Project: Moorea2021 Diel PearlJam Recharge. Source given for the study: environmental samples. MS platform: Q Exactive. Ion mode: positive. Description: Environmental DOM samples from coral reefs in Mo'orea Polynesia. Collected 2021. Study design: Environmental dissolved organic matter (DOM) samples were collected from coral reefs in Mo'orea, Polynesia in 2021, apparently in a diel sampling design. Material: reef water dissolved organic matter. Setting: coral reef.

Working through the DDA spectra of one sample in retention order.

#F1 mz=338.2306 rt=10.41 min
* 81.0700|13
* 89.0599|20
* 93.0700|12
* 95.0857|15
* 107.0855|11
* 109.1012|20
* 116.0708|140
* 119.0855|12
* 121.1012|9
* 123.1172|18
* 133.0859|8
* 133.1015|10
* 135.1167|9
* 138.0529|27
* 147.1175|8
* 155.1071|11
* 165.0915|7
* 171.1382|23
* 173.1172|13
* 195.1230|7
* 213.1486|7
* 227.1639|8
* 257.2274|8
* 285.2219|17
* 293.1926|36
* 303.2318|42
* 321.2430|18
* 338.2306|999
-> Ion C17H33NNaO4+, likely [M+Na]+ of C17H33NO4; structure open. This ion alone may not settle the call. Confidence 0.91.

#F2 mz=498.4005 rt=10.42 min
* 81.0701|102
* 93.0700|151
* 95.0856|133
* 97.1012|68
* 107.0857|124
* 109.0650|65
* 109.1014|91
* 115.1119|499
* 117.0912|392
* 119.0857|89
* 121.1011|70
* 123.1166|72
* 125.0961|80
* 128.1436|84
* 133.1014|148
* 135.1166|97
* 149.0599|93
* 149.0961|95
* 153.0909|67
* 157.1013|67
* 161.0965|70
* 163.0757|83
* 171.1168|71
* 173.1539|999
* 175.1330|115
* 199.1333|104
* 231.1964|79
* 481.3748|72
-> Fragment formulas: 173.1539 C10H21O2+, 133.1014 C10H13+, 117.0912 C6H13O2+, 115.1119 C7H15O+, 95.0856 C7H11+, 93.0700 C7H9+. Ion C25H56NO8+, likely [M+NH4]+ of C25H52O8; structure open. Likely class: Organooxygen compounds. Confidence 0.90.
Candidates for C25H52O8 [M+NH4]+, with the chance of each: CCCCOCC(C)OCC(C)OCC(C)OCC(C)OCC(C)OCC(C)OCC(C)O, p=29%; CC(C)COC(C)COC(C)COC(C)COC(C)COC(C)COC(C)COC(C)CO, p=5%; CCCCOC(C)COC(C)COC(C)COC(C)COC(C)COC(C)COC(C)CO, p=4%; none of these, p=62%

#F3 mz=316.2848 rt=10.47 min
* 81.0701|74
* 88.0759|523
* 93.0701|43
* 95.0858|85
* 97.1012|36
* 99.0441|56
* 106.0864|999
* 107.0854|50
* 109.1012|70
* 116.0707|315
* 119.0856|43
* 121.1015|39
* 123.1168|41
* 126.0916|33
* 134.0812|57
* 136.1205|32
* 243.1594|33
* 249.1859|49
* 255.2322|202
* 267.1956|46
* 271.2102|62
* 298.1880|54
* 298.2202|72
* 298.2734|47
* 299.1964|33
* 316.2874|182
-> Fragment formulas: 116.0707 C5H10NO2+, 106.0864 C4H12NO2+, 88.0759 C4H10NO+. Ion C18H38NO3+, likely [M+H]+ of C18H37NO3; structure open. Likely class: Fatty Acyls. Confidence 0.93.
